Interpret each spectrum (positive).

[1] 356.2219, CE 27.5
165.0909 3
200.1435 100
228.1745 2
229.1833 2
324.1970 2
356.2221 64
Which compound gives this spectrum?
Composition C22H30NO3+; not identified further. Estimated probability 0.96.
Annotated peaks: 200.1435 C14H18N+ | 356.2221 C22H30NO3+ precursor

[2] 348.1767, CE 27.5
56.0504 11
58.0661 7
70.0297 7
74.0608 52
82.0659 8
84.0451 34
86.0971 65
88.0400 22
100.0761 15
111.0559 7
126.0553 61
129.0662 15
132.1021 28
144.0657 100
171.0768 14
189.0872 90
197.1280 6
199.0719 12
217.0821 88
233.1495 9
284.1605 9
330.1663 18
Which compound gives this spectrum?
C14H26N3O7+; most likely C14H25N3O7 as [M+H]+. No structure assigned. Estimated probability 0.99.
Ranked candidates for C14H25N3O7 [M+H]+: Asp-Thr-Leu, CC(C)CC(NC(=O)C(NC(=O)C(N)CC(=O)O)C(C)O)C(=O)O, p=0.10 | Asp-Thr-Ile, CCC(C)C(NC(=O)C(NC(=O)C(N)CC(=O)O)C(C)O)C(=O)O, p=0.08 | other, p=0.82
Annotated peaks: 56.0504 C3H6N+ | 58.0661 C3H8N+ | 70.0297 C3H4NO+ | 74.0608 C3H8NO+ | 82.0659 C5H8N+ | 84.0451 C4H6NO+ | 86.0971 C5H12N+ | 88.0400 C3H6NO2+ | 100.0761 C5H10NO+ | 111.0559 C5H7N2O+ | 126.0553 C6H8NO2+ | 129.0662 C5H9N2O2+ | 132.1021 C6H14NO2+ | 144.0657 C6H10NO3+ | 171.0768 C7H11N2O3+ | 189.0872 C7H13N2O4+ | 199.0719 C8H11N2O4+ | 217.0821 C8H13N2O5+ | 233.1495 C10H21N2O4+ | 284.1605 C13H22N3O4+ (loss of CH2O2 + H2O) | 330.1663 C14H24N3O6+ (loss of H2O)

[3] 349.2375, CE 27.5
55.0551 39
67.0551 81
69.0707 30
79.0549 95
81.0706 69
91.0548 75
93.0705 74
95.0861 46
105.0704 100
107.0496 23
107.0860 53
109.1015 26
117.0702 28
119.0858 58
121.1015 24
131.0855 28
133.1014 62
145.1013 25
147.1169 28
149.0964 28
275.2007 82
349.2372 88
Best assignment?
Composition C21H33O4+; not identified further. Estimated probability 1.00.
Ranked candidates for C21H34O5 [M+H-H2O]+: CCC=CCC1C(=O)C=CC1CCCCCCCC(=O)OCC(O)CO, p=0.38 | other, p=0.62
Annotated peaks: 55.0551 C4H7+ | 67.0551 C5H7+ | 69.0707 C5H9+ | 79.0549 C6H7+ | 81.0706 C6H9+ | 91.0548 C7H7+ | 93.0705 C7H9+ | 95.0861 C7H11+ | 105.0704 C8H9+ | 107.0496 C7H7O+ | 107.0860 C8H11+ | 109.1015 C8H13+ | 117.0702 C9H9+ | 119.0858 C9H11+ | 121.1015 C9H13+ | 131.0855 C10H11+ | 133.1014 C10H13+ | 145.1013 C11H13+ | 147.1169 C11H15+ | 149.0964 C10H13O+ | 275.2007 C18H27O2+ (loss of C3H6O2) | 349.2372 C21H33O4+ precursor

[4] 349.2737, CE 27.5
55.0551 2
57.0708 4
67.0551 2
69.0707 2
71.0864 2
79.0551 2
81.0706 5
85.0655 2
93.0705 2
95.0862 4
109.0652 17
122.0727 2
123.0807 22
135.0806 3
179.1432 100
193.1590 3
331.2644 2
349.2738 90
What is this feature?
Composition C22H37O3+; not identified further. Estimated probability 1.00.
Annotated peaks: 57.0708 C4H9+ | 81.0706 C6H9+ | 95.0862 C7H11+ | 109.0652 C7H9O+ | 123.0807 C8H11O+ | 179.1432 C12H19O+ | 349.2738 C22H37O3+ precursor

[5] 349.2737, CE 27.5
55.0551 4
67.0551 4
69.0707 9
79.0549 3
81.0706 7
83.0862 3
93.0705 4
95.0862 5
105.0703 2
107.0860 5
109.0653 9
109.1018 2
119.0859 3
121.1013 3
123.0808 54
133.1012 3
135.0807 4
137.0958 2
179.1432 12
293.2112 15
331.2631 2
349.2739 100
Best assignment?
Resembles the [M+H-H2O]+ spectrum of FA 20:2;O (m/z 307.2632); the precursor differs by +C2H2O. That gives C22H37O3+. The link is tentative.
Annotated peaks: 55.0551 C4H7+ | 67.0551 C5H7+ | 69.0707 C5H9+ | 79.0549 C6H7+ | 81.0706 C6H9+ | 83.0862 C6H11+ | 93.0705 C7H9+ | 95.0862 C7H11+ | 105.0703 C8H9+ | 107.0860 C8H11+ | 109.0653 C7H9O+ | 109.1018 C8H13+ | 119.0859 C9H11+ | 121.1013 C9H13+ | 123.0808 C8H11O+ | 133.1012 C10H13+ | 135.0807 C9H11O+ | 137.0958 C9H13O+ | 179.1432 C12H19O+ | 349.2739 C22H37O3+ precursor

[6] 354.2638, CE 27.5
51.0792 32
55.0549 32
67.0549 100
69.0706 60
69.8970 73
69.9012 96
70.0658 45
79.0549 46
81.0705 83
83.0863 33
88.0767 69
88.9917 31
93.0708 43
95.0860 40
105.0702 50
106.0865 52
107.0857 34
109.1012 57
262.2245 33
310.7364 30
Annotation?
Composition C20H36NO4+; not identified further. Estimated probability 1.00.
Annotated peaks: 55.0549 C4H7+ | 67.0549 C5H7+ | 69.0706 C5H9+ | 79.0549 C6H7+ | 81.0705 C6H9+ | 83.0863 C6H11+ | 93.0708 C7H9+ | 95.0860 C7H11+ | 105.0702 C8H9+ | 107.0857 C8H11+ | 109.1012 C8H13+

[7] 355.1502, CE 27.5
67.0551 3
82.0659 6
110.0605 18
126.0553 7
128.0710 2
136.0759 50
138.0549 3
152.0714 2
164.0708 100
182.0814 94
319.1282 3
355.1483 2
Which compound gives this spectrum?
Formula only (level 4): C16H22N2O7, [M+H]+.
Annotated peaks: 82.0659 C5H8N+ | 110.0605 C6H8NO+ | 126.0553 C6H8NO2+ | 136.0759 C8H10NO+ | 164.0708 C9H10NO2+ | 182.0814 C9H12NO3+ | 355.1483 C16H23N2O7+ precursor

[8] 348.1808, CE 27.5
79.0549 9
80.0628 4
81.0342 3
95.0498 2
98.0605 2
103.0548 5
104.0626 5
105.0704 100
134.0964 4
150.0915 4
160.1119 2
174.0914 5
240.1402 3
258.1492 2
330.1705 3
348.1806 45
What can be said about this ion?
Composition C19H26NO5+; not identified further. Estimated probability 1.00.
Annotated peaks: 79.0549 C6H7+ | 103.0548 C8H7+ | 105.0704 C8H9+ | 150.0915 C9H12NO+ | 174.0914 C11H12NO+ | 348.1806 C19H26NO5+ precursor

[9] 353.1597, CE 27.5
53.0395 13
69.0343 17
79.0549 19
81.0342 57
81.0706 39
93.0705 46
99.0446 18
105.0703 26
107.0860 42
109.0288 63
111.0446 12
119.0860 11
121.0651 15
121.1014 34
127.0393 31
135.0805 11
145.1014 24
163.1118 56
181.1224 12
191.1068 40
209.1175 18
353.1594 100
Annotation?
C18H25O7+; most likely C18H24O7 as [M+H]+. No structure assigned. Estimated probability 0.84.
Annotated peaks: 53.0395 C4H5+ | 69.0343 C4H5O+ | 79.0549 C6H7+ | 81.0342 C5H5O+ | 81.0706 C6H9+ | 93.0705 C7H9+ | 99.0446 C5H7O2+ | 105.0703 C8H9+ | 107.0860 C8H11+ | 109.0288 C6H5O2+ | 111.0446 C6H7O2+ | 119.0860 C9H11+ | 121.0651 C8H9O+ | 121.1014 C9H13+ | 127.0393 C6H7O3+ | 135.0805 C9H11O+ | 145.1014 C11H13+ | 163.1118 C11H15O+ | 181.1224 C11H17O2+ | 191.1068 C12H15O2+ | 209.1175 C12H17O3+ | 353.1594 C18H25O7+ precursor

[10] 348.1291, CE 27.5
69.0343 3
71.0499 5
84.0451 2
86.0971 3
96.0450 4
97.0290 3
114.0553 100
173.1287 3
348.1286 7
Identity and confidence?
Best ion formula, uncertain: C14H22NO9+. Estimated probability 0.80.
Annotated peaks: 71.0499 C4H7O+ | 114.0553 C5H8NO2+ | 348.1286 C14H22NO9+ precursor

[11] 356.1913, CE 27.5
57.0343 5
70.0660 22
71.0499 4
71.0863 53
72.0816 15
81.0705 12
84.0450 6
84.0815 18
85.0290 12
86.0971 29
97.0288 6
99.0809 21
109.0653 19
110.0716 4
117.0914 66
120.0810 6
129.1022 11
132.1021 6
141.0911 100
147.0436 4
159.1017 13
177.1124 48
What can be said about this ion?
Composition C14H30NO9+; not identified further. Estimated probability 0.98.
Annotated peaks: 57.0343 C3H5O+ | 71.0499 C4H7O+ | 71.0863 C5H11+ | 81.0705 C6H9+ | 85.0290 C4H5O2+ | 97.0288 C5H5O2+ | 99.0809 C6H11O+ | 109.0653 C7H9O+ | 117.0914 C6H13O2+ | 141.0911 C8H13O2+ | 159.1017 C8H15O3+ | 177.1124 C8H17O4+

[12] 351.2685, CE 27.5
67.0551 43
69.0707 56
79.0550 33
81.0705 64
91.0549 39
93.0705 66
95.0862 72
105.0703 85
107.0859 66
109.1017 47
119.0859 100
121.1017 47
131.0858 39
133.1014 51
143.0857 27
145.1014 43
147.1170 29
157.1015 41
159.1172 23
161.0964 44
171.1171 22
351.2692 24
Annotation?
Composition C25H35O+; not identified further. Estimated probability 1.00.
Annotated peaks: 67.0551 C5H7+ | 69.0707 C5H9+ | 79.0550 C6H7+ | 81.0705 C6H9+ | 91.0549 C7H7+ | 93.0705 C7H9+ | 95.0862 C7H11+ | 105.0703 C8H9+ | 107.0859 C8H11+ | 109.1017 C8H13+ | 119.0859 C9H11+ | 121.1017 C9H13+ | 131.0858 C10H11+ | 133.1014 C10H13+ | 143.0857 C11H11+ | 145.1014 C11H13+ | 147.1170 C11H15+ | 157.1015 C12H13+ | 159.1172 C12H15+ | 161.0964 C11H13O+ | 171.1171 C13H15+ | 351.2692 C25H35O+ precursor

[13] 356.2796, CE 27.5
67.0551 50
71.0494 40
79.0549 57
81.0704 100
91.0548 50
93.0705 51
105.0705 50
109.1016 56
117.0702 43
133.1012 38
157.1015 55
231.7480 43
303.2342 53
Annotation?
Composition C20H38NO4+; not identified further. Estimated probability 0.99.
Annotated peaks: 67.0551 C5H7+ | 71.0494 C4H7O+ | 79.0549 C6H7+ | 81.0704 C6H9+ | 91.0548 C7H7+ | 93.0705 C7H9+ | 105.0705 C8H9+ | 109.1016 C8H13+ | 117.0702 C9H9+ | 133.1012 C10H13+ | 157.1015 C12H13+

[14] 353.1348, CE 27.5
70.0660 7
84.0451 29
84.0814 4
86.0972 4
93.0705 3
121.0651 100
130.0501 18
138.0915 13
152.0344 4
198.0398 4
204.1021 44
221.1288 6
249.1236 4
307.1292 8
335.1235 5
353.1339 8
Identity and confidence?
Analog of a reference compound (CC(=O)NC(CCC(=O)O)C(=O)NCCc1ccc(O)cc1); mass difference +43.9898, +CO2. Ion C16H21N2O7+, neutral C16H20N2O7. Most simply a carboxyl group added, position undetermined. Treat the relationship as a lead only.
Annotated peaks: 84.0451 C4H6NO+ | 93.0705 C7H9+ | 121.0651 C8H9O+ | 130.0501 C5H8NO3+ | 138.0915 C8H12NO+ | 204.1021 C12H14NO2+ | 221.1288 C12H17N2O2+ | 249.1236 C13H17N2O3+ | 307.1292 C15H19N2O5+ (loss of CH2O2) | 353.1339 C16H21N2O7+ precursor

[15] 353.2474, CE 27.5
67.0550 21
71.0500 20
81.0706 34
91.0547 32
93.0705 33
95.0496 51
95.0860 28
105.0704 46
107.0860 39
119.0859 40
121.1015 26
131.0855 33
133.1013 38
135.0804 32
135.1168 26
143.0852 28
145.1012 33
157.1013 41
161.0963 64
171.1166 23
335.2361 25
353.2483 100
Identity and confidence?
Composition C24H33O2+; not identified further. Estimated probability 1.00.
Annotated peaks: 67.0550 C5H7+ | 71.0500 C4H7O+ | 81.0706 C6H9+ | 91.0547 C7H7+ | 93.0705 C7H9+ | 95.0496 C6H7O+ | 95.0860 C7H11+ | 105.0704 C8H9+ | 107.0860 C8H11+ | 119.0859 C9H11+ | 121.1015 C9H13+ | 131.0855 C10H11+ | 133.1013 C10H13+ | 135.0804 C9H11O+ | 135.1168 C10H15+ | 143.0852 C11H11+ | 145.1012 C11H13+ | 157.1013 C12H13+ | 161.0963 C11H13O+ | 171.1166 C13H15+ | 353.2483 C24H33O2+ precursor

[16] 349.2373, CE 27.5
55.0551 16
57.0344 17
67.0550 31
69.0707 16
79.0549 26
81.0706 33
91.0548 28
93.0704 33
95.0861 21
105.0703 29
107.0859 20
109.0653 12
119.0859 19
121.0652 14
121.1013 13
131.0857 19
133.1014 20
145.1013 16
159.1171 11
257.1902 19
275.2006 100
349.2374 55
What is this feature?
Composition C21H33O4+; not identified further. Estimated probability 1.00.
Ranked candidates for C21H34O5 [M+H-H2O]+: CCC=CCC1C(=O)C=CC1CCCCCCCC(=O)OCC(O)CO, p=0.38 | other, p=0.62
Annotated peaks: 55.0551 C4H7+ | 57.0344 C3H5O+ | 67.0550 C5H7+ | 69.0707 C5H9+ | 79.0549 C6H7+ | 81.0706 C6H9+ | 91.0548 C7H7+ | 93.0704 C7H9+ | 95.0861 C7H11+ | 105.0703 C8H9+ | 107.0859 C8H11+ | 109.0653 C7H9O+ | 119.0859 C9H11+ | 121.0652 C8H9O+ | 121.1013 C9H13+ | 131.0857 C10H11+ | 133.1014 C10H13+ | 145.1013 C11H13+ | 159.1171 C12H15+ | 257.1902 C18H25O+ (loss of C3H8O3) | 275.2006 C18H27O2+ (loss of C3H6O2) | 349.2374 C21H33O4+ precursor

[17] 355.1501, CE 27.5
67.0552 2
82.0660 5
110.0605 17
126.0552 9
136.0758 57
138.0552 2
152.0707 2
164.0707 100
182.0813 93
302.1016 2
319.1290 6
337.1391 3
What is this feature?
Ion C16H23N2O7+; neutral C16H22N2O7, RDBE 7; structure open.
Annotated peaks: 82.0660 C5H8N+ | 110.0605 C6H8NO+ | 126.0552 C6H8NO2+ | 136.0758 C8H10NO+ | 164.0707 C9H10NO2+ | 182.0813 C9H12NO3+ | 319.1290 C16H19N2O5+ (loss of 2 H2O)

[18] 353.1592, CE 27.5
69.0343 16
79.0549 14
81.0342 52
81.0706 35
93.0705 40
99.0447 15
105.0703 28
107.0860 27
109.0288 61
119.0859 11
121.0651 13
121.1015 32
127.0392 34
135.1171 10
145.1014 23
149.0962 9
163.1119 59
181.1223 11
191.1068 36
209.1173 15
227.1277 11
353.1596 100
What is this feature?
C18H25O7+; most likely C18H24O7 as [M+H]+. No structure assigned. Estimated probability 0.84.
Annotated peaks: 69.0343 C4H5O+ | 79.0549 C6H7+ | 81.0342 C5H5O+ | 81.0706 C6H9+ | 93.0705 C7H9+ | 99.0447 C5H7O2+ | 105.0703 C8H9+ | 107.0860 C8H11+ | 109.0288 C6H5O2+ | 119.0859 C9H11+ | 121.0651 C8H9O+ | 121.1015 C9H13+ | 127.0392 C6H7O3+ | 135.1171 C10H15+ | 145.1014 C11H13+ | 149.0962 C10H13O+ | 163.1119 C11H15O+ | 181.1223 C11H17O2+ | 191.1068 C12H15O2+ | 209.1173 C12H17O3+ | 227.1277 C12H19O4+ | 353.1596 C18H25O7+ precursor

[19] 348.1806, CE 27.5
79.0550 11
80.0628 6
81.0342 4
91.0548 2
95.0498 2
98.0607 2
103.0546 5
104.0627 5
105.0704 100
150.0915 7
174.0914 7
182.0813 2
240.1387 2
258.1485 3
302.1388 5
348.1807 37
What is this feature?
Composition C19H26NO5+; not identified further. Estimated probability 1.00.
Annotated peaks: 79.0550 C6H7+ | 103.0546 C8H7+ | 105.0704 C8H9+ | 150.0915 C9H12NO+ | 174.0914 C11H12NO+ | 302.1388 C17H20NO4+ (loss of C2H6O) | 348.1807 C19H26NO5+ precursor

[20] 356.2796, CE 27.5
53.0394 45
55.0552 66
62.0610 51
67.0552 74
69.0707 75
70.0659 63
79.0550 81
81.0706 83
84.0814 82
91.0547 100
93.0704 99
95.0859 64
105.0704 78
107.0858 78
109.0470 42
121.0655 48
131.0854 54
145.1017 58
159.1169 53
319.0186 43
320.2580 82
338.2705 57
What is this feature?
C20H38NO4+; most likely C20H37NO4 as [M+H]+. No structure assigned. Estimated probability 0.91.
Annotated peaks: 53.0394 C4H5+ | 55.0552 C4H7+ | 62.0610 C2H8NO+ | 67.0552 C5H7+ | 69.0707 C5H9+ | 70.0659 C4H8N+ | 79.0550 C6H7+ | 81.0706 C6H9+ | 84.0814 C5H10N+ | 91.0547 C7H7+ | 93.0704 C7H9+ | 95.0859 C7H11+ | 105.0704 C8H9+ | 107.0858 C8H11+ | 121.0655 C8H9O+ | 131.0854 C10H11+ | 145.1017 C11H13+ | 159.1169 C12H15+ | 338.2705 C20H36NO3+ (loss of H2O)

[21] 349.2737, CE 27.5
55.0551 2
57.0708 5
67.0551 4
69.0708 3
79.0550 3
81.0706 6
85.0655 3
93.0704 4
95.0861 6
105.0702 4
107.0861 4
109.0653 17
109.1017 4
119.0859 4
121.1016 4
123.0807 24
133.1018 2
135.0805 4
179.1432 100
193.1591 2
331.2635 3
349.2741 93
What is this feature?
Composition C22H37O3+; not identified further. Estimated probability 1.00.
Annotated peaks: 57.0708 C4H9+ | 81.0706 C6H9+ | 95.0861 C7H11+ | 107.0861 C8H11+ | 109.0653 C7H9O+ | 121.1016 C9H13+ | 123.0807 C8H11O+ | 179.1432 C12H19O+ | 349.2741 C22H37O3+ precursor

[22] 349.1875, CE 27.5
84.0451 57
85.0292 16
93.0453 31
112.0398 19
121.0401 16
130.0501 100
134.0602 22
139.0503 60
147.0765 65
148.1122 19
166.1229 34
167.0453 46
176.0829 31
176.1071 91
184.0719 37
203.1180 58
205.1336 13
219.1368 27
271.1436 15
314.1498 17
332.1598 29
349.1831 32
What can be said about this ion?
Ion C17H25N4O4+; neutral C17H24N4O4, RDBE 8; structure open.
Annotated peaks: 84.0451 C4H6NO+ | 85.0292 C4H5O2+ | 93.0453 C5H5N2+ | 112.0398 C5H6NO2+ | 121.0401 C6H5N2O+ | 130.0501 C5H8NO3+ | 134.0602 C8H8NO+ | 139.0503 C6H7N2O2+ | 147.0765 C5H11N2O3+ | 148.1122 C10H14N+ | 166.1229 C10H16NO+ | 167.0453 C7H7N2O3+ | 176.0829 C9H10N3O+ | 176.1071 C11H14NO+ | 184.0719 C7H10N3O3+ | 203.1180 C12H15N2O+ | 205.1336 C12H17N2O+ | 219.1368 C12H17N3O+•

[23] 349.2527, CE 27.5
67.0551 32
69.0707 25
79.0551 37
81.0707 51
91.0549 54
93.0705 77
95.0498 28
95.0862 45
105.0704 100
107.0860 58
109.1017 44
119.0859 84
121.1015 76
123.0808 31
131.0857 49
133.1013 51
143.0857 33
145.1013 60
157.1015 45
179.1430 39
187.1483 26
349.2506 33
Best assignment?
Composition C25H33O+; not identified further. Estimated probability 0.91.
Ranked candidates: CC(C=O)=CC=CC=C(C)C=CC=C(C)C=CC1C(C)=CC(O)CC1(C)C as [M+H-H2O]+, p=0.09 | CC(C=O)=CC=CC=C(C)C=CC=C(C)C=CC1C(C)=CC=CC1(C)C as [M+H]+ (in silico), p=0.04 | CC(C)=CC=CC(C)=CC=CC(C)=CC=CC=C(C)C=CC=C(C)C=O as [M+H]+ (in silico), p=0.03 | other, p=0.84
Annotated peaks: 67.0551 C5H7+ | 69.0707 C5H9+ | 79.0551 C6H7+ | 81.0707 C6H9+ | 91.0549 C7H7+ | 93.0705 C7H9+ | 95.0498 C6H7O+ | 95.0862 C7H11+ | 105.0704 C8H9+ | 107.0860 C8H11+ | 109.1017 C8H13+ | 119.0859 C9H11+ | 121.1015 C9H13+ | 123.0808 C8H11O+ | 131.0857 C10H11+ | 133.1013 C10H13+ | 143.0857 C11H11+ | 145.1013 C11H13+ | 157.1015 C12H13+ | 179.1430 C12H19O+ | 187.1483 C14H19+ | 349.2506 C25H33O+ precursor

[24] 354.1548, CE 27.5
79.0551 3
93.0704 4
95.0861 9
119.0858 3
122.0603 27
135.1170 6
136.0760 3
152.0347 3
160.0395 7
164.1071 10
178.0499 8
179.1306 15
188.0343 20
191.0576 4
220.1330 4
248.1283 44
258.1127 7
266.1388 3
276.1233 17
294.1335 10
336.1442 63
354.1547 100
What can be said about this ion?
C17H24NO7+; most likely C17H23NO7 as [M+H]+. No structure assigned. Estimated probability 0.84.
Annotated peaks: 79.0551 C6H7+ | 93.0704 C7H9+ | 95.0861 C7H11+ | 119.0858 C9H11+ | 122.0603 C7H8NO+ | 135.1170 C10H15+ | 136.0760 C8H10NO+ | 152.0347 C7H6NO3+ | 160.0395 C9H6NO2+ | 164.1071 C10H14NO+ | 178.0499 C9H8NO3+ | 179.1306 C11H17NO+• | 188.0343 C10H6NO3+ | 220.1330 C13H18NO2+ | 248.1283 C14H18NO3+ | 258.1127 C15H16NO3+ (loss of C2H8O4) | 266.1388 C14H20NO4+ (loss of C3H4O3) | 276.1233 C15H18NO4+ (loss of C2H6O3) | 336.1442 C17H22NO6+ (loss of H2O) | 354.1547 C17H24NO7+ precursor

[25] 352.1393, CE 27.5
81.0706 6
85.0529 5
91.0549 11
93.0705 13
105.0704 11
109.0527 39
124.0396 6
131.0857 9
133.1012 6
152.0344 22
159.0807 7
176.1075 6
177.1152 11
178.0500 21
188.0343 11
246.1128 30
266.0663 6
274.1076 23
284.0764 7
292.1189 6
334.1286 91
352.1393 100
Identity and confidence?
C17H22NO7+; most likely C17H21NO7 as [M+H]+. No structure assigned. Estimated probability 0.84.
Annotated peaks: 81.0706 C6H9+ | 91.0549 C7H7+ | 93.0705 C7H9+ | 105.0704 C8H9+ | 109.0527 C6H7NO+• | 124.0396 C6H6NO2+ | 131.0857 C10H11+ | 133.1012 C10H13+ | 152.0344 C7H6NO3+ | 159.0807 C11H11O+ | 176.1075 C11H14NO+ | 177.1152 C11H15NO+• | 178.0500 C9H8NO3+ | 188.0343 C10H6NO3+ | 246.1128 C14H16NO3+ | 266.0663 C12H12NO6+ (loss of C5H10O) | 274.1076 C15H16NO4+ (loss of C2H6O3) | 284.0764 C12H14NO7+ (loss of C5H8) | 292.1189 C15H18NO5+ (loss of C2H4O2) | 334.1286 C17H20NO6+ (loss of H2O) | 352.1393 C17H22NO7+ precursor

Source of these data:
Source given for the study: Sedum alfredii
MS platform: Q Exactive
Dataset: Reference metabolome of Sedum alfredii, several tissues, redundant spectra removed
